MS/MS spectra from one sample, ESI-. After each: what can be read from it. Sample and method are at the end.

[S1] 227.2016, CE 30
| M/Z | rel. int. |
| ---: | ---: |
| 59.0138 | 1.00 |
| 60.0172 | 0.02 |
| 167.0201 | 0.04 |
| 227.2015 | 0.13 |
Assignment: Likely formula C14H28O2 ([M-H]-, ion C14H27O2-). Likely class: Fatty Acyls. Eluted at 1.2 min.
Candidates for C14H28O2 [M-H]-, with the chance of each: Dodecyl acetate, CCCCCCCCCCCCOC(C)=O (0.45) | something else (0.55)
Annotated peaks: 59.0138 = C2H3O2- | 227.2015 = C14H27O2- precursor

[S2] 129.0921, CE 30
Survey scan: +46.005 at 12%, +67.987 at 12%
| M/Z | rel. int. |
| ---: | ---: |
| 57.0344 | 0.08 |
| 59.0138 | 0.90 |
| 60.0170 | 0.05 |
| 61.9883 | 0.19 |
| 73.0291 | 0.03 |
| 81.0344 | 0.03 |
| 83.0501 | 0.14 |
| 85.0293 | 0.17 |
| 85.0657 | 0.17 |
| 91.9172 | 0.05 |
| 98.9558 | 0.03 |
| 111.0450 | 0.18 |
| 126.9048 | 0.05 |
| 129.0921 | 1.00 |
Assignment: Composition C7H13O2-; not identified further. Eluted at 0.9 min.
Annotated peaks: 57.0344 = C3H5O- loss of C4H8O | 59.0138 = C2H3O2- loss of C5H10 | 83.0501 = C5H7O- loss of C2H6O | 85.0293 = C4H5O2- loss of C3H8 | 85.0657 = C5H9O- loss of C2H4O | 129.0921 = C7H13O2- precursor

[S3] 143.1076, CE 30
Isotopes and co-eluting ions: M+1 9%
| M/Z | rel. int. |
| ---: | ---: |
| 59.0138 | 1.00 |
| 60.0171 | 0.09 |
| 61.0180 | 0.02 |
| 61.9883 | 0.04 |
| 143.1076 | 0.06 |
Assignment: Likely formula C8H16O2 ([M-H]-, ion C8H15O2-). Eluted at 1.2 min.
Candidates for C8H16O2 [M-H]-, with the chance of each: Hexyl acetate, CCCCCCOC(C)=O (0.26) | something else (0.74)
Annotated peaks: 59.0138 = C2H3O2- loss of C6H12 | 143.1076 = C8H15O2- precursor

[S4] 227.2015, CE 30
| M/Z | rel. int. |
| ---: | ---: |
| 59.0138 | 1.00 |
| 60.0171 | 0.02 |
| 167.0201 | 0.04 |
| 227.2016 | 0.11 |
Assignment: Likely formula C14H28O2 ([M-H]-, ion C14H27O2-). Likely class: Fatty Acyls. Eluted at 1.0 min.
Candidates for C14H28O2 [M-H]-, with the chance of each: Dodecyl acetate, CCCCCCCCCCCCOC(C)=O (0.45) | something else (0.55)
Annotated peaks: 59.0138 = C2H3O2- | 227.2016 = C14H27O2- precursor

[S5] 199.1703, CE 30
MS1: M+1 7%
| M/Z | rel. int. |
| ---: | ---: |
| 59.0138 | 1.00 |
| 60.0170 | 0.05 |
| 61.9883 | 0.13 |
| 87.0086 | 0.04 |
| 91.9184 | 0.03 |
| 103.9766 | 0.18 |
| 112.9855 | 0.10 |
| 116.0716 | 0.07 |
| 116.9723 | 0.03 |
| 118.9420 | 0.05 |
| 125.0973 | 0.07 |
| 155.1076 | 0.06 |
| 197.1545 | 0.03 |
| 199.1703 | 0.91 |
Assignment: Composition C12H23O2-; not identified further. Eluted at 1.2 min.
Annotated peaks: 59.0138 = C2H3O2- | 125.0973 = C8H13O- loss of C4H10O | 155.1076 = C9H15O2- loss of C3H8 | 199.1703 = C12H23O2- precursor

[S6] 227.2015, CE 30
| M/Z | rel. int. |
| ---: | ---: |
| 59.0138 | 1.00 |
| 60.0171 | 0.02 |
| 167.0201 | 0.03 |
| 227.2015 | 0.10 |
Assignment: Likely formula C14H28O2 ([M-H]-, ion C14H27O2-). Likely class: Fatty Acyls. Eluted at 0.8 min.
Candidates for C14H28O2 [M-H]-, with the chance of each: Dodecyl acetate, CCCCCCCCCCCCOC(C)=O (0.45) | something else (0.55)
Annotated peaks: 59.0138 = C2H3O2- | 227.2015 = C14H27O2- precursor

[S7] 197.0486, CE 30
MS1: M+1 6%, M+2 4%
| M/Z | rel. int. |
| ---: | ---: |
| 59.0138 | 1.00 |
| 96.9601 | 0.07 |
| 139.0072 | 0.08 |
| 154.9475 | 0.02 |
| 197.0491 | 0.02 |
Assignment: Formula only (level 4): C6H14O5S, [M-H]-. Eluted at 0.8 min.
Annotated peaks: 59.0138 = C2H3O2- | 96.9601 = HO4S- | 139.0072 = C3H7O4S- loss of C3H6O | 197.0491 = C6H13O5S- precursor

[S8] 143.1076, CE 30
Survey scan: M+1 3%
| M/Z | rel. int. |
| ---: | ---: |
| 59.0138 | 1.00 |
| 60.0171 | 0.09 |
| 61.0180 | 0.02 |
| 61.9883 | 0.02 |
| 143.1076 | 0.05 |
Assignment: Likely formula C8H16O2 ([M-H]-, ion C8H15O2-). Eluted at 0.8 min.
Candidates for C8H16O2 [M-H]-, with the chance of each: Hexyl acetate, CCCCCCOC(C)=O (0.26) | something else (0.74)
Annotated peaks: 59.0138 = C2H3O2- loss of C6H12 | 143.1076 = C8H15O2- precursor

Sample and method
Species: Homo sapiens
Mass spectrometer: Thermo Q Exactive Orbitrap
Preparation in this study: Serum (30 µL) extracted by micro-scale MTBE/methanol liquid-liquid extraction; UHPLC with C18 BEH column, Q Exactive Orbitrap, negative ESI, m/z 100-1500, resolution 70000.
Treatment: placebo
Clinical group: healthy control
Material: blood serum
Run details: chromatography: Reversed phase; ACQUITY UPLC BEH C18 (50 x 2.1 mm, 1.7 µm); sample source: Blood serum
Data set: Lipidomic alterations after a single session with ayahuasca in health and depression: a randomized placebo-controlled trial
